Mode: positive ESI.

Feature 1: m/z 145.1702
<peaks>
100.112[100.0] (C6H14N+ (loss of C2H7N))
122.019[28.0]
121.966[11.5]
72.081[9.1] (C4H10N+ (loss of C4H11N))
101.116[8.5]
84.960[6.2]
123.965[5.5]
58.066[3.2]
99.044[3.1]
103.956[3.0]
128.144[2.8]
145.170[2.7] (C8H21N2+ (precursor))
118.968[2.1]
62.929[2.0]
55.055[2.0]
115.119[2.0]
100.076[2.0]
</peaks>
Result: Likely formula C8H20N2 ([M+H]+, ion C8H21N2+). Likely class: Organonitrogen compounds. Estimated probability 0.92. tR 0.1 min.
Ranked candidates for C8H20N2 [M+H]+: N,N'-diethylbutane-1,4-diamine, CCNCCCCNCC 17%; not listed 83%

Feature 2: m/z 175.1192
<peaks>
70.065[100.0] (C4H8N+)
159.076[68.8]
175.119[61.2] (C6H15N4O2+ (precursor))
116.071[55.4] (C5H10NO2+ (piece *CCCC(N)C(=O)O))
60.056[52.6]
113.071[42.6] (C5H9N2O+ (loss of CH6N2O))
115.087[19.1] (C5H11N2O+ (loss of CH4N2O))
130.098[17.9] (C5H12N3O+ (loss of CH3NO))
158.092[16.2] (C6H12N3O2+ (loss of NH3))
114.055[8.3] (C5H8NO2+ (loss of CH7N3))
112.087[5.3] (C5H10N3+ (loss of CH5NO2))
72.081[4.6] (C4H10N+)
157.108[3.8]
71.069[3.7]
60.081[3.5]
158.082[3.1]
130.087[2.9]
117.074[2.8]
</peaks>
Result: Arginine, NC(N)=NCCCC(N)C(=O)O; C6H14N4O2, [M+H]+. No standard was run. Likely class: Carboxylic acids and derivatives. Estimated probability 0.93. tR 0.2 min.
Ranked candidates for C6H14N4O2 [M+H]+: Arginine, NC(N)=NCCCC(N)C(=O)O 93%; not listed 7%

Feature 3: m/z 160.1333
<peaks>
160.133[100.0] (C8H18NO2+ (precursor))
101.060[43.6] (C5H9O2+ (loss of C3H9N))
60.081[30.3] (C3H10N+)
55.055[10.8] (C4H7+)
114.092[4.1] (C6H12NO+ (loss of C2H6O))
83.049[3.8] (C5H7O+ (loss of C3H11NO))
116.071[3.5] (C5H10NO2+ (loss of C3H8))
81.017[2.7]
102.063[2.6]
102.055[2.2] (C4H8NO2+ (loss of C4H10))
114.055[1.8]
70.065[1.7]
98.060[1.4]
59.050[1.3]
126.092[1.1]
79.021[1.0]
144.066[0.9]
82.021[0.9]
</peaks>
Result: The ion is C8H18NO2+. Estimated probability 1.00. tR 0.3 min.

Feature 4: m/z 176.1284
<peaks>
176.128[100.0] (C8H18NO3+ (precursor))
60.081[28.9] (C3H10N+)
117.055[27.8] (C5H9O3+ (loss of C3H9N))
85.029[27.1] (C4H5O2+ (loss of C4H13NO))
159.076[12.3]
70.065[9.9] (C4H8N+)
113.071[7.5]
140.107[5.3] (C8H14NO+ (loss of 2 H2O))
101.060[3.9] (C5H9O2+ (loss of C3H9NO))
116.071[3.5] (C5H10NO2+ (loss of C3H8O))
115.087[3.0]
71.049[2.4] (C4H7O+)
112.076[2.4] (C6H10NO+ (loss of C2H8O2))
112.112[2.1] (C7H14N+ (loss of CH2O2 + H2O))
60.056[1.9]
58.066[1.8] (C3H8N+)
118.058[1.8]
130.087[1.7] (C6H12NO2+ (loss of C2H6O))
</peaks>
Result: The ion is C8H18NO3+. Estimated probability 1.00. tR 0.3 min.

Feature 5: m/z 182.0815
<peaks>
182.082[100.0] (C9H12NO3+ (precursor))
96.044[78.6] (C5H6NO+ (loss of C4H6O2))
87.044[73.8] (C4H7O2+ (loss of C5H5NO))
136.076[56.4] (C8H10NO+ (loss of CH2O2))
165.055[20.5] (C9H9O3+ (loss of NH3))
123.044[19.5] (C7H7O2+ (loss of C2H5NO))
113.964[16.5]
119.049[12.3] (C8H7O+ (loss of CH5NO2))
147.044[9.5] (C9H7O2+ (loss of H2O + NH3))
138.067[8.7]
124.040[5.9] (C6H6NO2+ (loss of C3H6O))
137.079[5.0]
97.048[4.7]
131.975[3.9]
91.054[3.9] (C7H7+ (loss of C2H5NO3))
141.959[3.7]
109.076[3.5]
86.060[3.4] (C4H8NO+ (loss of C5H4O2))
</peaks>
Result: The ion is C9H12NO3+. Estimated probability 1.00. tR 0.3 min.

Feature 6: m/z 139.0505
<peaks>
139.051[100.0] (C6H7N2O2+ (precursor))
121.040[71.9] (C6H5N2O+ (loss of H2O))
95.060[17.4] (C5H7N2+ (loss of CO2))
79.021[10.0]
112.039[7.9]
93.045[7.7] (C5H5N2+ (loss of CH2O2))
96.044[7.1]
122.043[5.2]
81.034[2.5]
122.060[2.1]
123.055[2.0]
116.005[1.9]
108.017[1.9]
97.040[1.6] (C4H5N2O+ (loss of C2H2O))
</peaks>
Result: [M+H]+ of C6H6N2O2. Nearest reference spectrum Urocanic acid, C(=Cc1c[nH]cn1)C(=O)O; the fit is partial, so an isomer is as likely. (Organoheterocyclic compounds > Azoles). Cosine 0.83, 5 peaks. tR 0.3 min.

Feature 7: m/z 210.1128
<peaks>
210.113[100.0] (C11H16NO3+ (precursor))
110.060[42.3] (C6H8NO+)
101.060[17.0] (C5H9O2+)
86.097[12.6] (C5H12N+)
55.055[8.1] (C4H7+)
96.044[7.4] (C5H6NO+)
87.044[7.0] (C4H7O2+)
126.055[5.8] (C6H8NO2+ (loss of C5H8O))
132.102[5.7]
166.086[5.7] (C9H12NO2+ (loss of C2H4O))
125.071[5.2]
165.114[4.3]
194.082[4.0] (C10H12NO3+ (loss of CH4))
194.093[3.9]
192.066[3.9]
71.049[3.8] (C4H7O+)
83.049[3.5] (C5H7O+)
164.107[3.4] (C10H14NO+ (loss of CH2O2))
</peaks>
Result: Likely formula C11H15NO3 ([M+H]+, ion C11H16NO3+). Estimated probability 0.78. tR 0.3 min.

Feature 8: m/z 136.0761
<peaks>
136.076[100.0] (C8H10NO+ (precursor))
91.054[43.4] (C7H7+ (loss of CH3NO))
119.049[29.2] (C8H7O+ (loss of NH3))
73.029[22.0]
55.018[20.1] (C3H3O+ (loss of C5H7N))
65.006[10.7]
119.016[10.0]
79.021[7.8]
92.058[3.5]
120.053[2.4]
110.060[1.6]
118.065[1.5]
109.065[1.5]
108.016[1.2]
107.049[1.1]
126.055[1.0]
95.060[0.9]
110.035[0.9]
</peaks>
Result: The ion is C8H10NO+. May be an in-source fragment. Estimated probability 1.00. tR 0.3 min.
